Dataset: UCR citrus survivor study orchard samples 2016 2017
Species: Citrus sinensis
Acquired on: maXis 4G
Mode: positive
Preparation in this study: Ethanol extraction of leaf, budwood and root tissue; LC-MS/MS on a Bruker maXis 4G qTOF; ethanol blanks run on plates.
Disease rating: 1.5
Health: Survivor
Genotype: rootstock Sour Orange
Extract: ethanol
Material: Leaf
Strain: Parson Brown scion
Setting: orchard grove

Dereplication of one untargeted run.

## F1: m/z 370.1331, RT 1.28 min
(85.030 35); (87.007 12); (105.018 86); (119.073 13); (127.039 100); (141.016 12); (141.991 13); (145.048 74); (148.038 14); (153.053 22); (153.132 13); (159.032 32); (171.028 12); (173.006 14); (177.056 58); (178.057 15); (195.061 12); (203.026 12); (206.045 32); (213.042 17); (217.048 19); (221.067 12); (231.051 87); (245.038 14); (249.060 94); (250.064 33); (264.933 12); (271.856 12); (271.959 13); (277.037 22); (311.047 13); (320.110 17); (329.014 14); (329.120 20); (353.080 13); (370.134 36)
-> Ion formula C13H24NO11+; adduct and structure open.
Assigned peaks: m/z 87.007 C3H3O3+; m/z 105.018 C3H5O4+; m/z 127.039 C6H7O3+; m/z 145.048 C6H9O4+; m/z 153.053 C8H9O3+; m/z 171.028 C7H7O5+; m/z 177.056 C10H9O3+; m/z 206.045 C10H8NO4+; m/z 221.067 C8H13O7+; m/z 249.060 C9H13O8+; m/z 370.134 precursor

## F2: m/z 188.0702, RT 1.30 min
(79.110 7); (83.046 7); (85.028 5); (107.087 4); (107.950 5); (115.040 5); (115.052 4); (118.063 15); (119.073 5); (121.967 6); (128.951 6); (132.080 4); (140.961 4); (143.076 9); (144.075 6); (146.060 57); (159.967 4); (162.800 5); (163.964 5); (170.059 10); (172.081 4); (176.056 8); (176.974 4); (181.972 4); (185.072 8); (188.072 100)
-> Ion formula C11H10NO2+; adduct and structure open.
Assigned peaks: m/z 85.028 C4H5O2+; m/z 132.080 C9H10N+ (loss of C2O2); m/z 146.060 C9H8NO+ (loss of C2H2O); m/z 170.059 C11H8NO+ (loss of H2O); m/z 188.072 precursor

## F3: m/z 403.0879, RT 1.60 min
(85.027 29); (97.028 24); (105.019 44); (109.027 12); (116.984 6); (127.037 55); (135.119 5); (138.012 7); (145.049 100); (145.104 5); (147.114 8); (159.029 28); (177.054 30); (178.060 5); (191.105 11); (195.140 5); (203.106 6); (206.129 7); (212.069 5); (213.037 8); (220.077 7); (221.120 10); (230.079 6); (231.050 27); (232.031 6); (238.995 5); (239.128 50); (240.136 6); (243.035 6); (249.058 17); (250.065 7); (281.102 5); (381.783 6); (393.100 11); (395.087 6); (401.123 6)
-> Likely formula C16H18O12 ([M+H]+, ion C16H19O12+).
Assigned peaks: m/z 85.027 C4H5O2+; m/z 97.028 C5H5O2+; m/z 105.019 C3H5O4+; m/z 109.027 C6H5O2+; m/z 145.049 C6H9O4+; m/z 159.029 C6H7O5+; m/z 177.054 C10H9O3+; m/z 191.105 C12H15O2+; m/z 203.106 C13H15O2+; m/z 213.037 C9H9O6+; m/z 231.050 C9H11O7+; m/z 243.035 C6H11O10+; m/z 249.058 C9H13O8+; m/z 281.102 C14H17O6+

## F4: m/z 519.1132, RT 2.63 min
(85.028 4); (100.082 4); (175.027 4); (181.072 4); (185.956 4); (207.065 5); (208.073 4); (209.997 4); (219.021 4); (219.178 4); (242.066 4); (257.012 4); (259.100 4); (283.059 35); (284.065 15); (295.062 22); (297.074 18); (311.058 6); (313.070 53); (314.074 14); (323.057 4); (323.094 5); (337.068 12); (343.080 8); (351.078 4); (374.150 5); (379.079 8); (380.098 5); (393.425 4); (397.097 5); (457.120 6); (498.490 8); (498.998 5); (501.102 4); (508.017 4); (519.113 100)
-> Likely formula C24H22O13 ([M+H]+, ion C24H23O13+).
Assigned peaks: m/z 85.028 C4H5O2+; m/z 207.065 C11H11O4+; m/z 257.012 C6H9O11+; m/z 283.059 C16H11O5+; m/z 295.062 C17H11O5+; m/z 297.074 C17H13O5+; m/z 311.058 C10H15O11+; m/z 313.070 C17H13O6+; m/z 323.057 C18H11O6+; m/z 337.068 C19H13O6+; m/z 343.080 C18H15O7+; m/z 379.079 C21H15O7+; m/z 501.102 C24H21O12+ (loss of H2O); m/z 519.113 precursor
Possible structures for C24H22O13 [M+H]+ (probability): O=C(O)CC(=O)OCC1OC(c2c(O)cc(O)c3c(=O)cc(-c4ccc(O)cc4)oc23)C(O)C(O)C1O (19%); O=C(O)CC(=O)OCC1OC(c2c(O)cc(O)c3c(=O)c(-c4ccc(O)cc4)coc23)C(O)C(O)C1O (16%); none of these (65%)

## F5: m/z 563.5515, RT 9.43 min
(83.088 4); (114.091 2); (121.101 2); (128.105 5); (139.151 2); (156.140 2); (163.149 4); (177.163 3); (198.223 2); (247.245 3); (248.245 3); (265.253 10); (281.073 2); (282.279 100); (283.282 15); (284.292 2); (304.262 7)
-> Ion formula C36H71N2O2+; adduct and structure open.
Assigned peaks: m/z 163.149 C12H19+; m/z 265.253 C18H33O+; m/z 282.279 C18H36NO+; m/z 304.262 C20H34NO+

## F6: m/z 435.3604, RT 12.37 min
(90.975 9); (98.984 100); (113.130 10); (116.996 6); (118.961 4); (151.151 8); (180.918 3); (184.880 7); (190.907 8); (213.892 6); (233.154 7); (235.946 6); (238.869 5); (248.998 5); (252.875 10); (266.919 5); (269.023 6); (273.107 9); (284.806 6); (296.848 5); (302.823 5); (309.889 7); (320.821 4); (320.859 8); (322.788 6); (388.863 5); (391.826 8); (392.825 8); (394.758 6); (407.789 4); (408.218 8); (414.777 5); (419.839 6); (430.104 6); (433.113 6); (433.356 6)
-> Ion formula C24H52O4P+; adduct and structure open.
Assigned peaks: m/z 98.984 H4O4P+
Possible structures for C24H51O4P [M+H]+ (probability): Tris(2-ethylhexyl)phosphate, CCCCC(CC)COP(=O)(OCC(CC)CCCC)OCC(CC)CCCC (24%); trioctyl phosphate, CCCCCCCCOP(=O)(OCCCCCCCC)OCCCCCCCC (3%); none of these (73%)
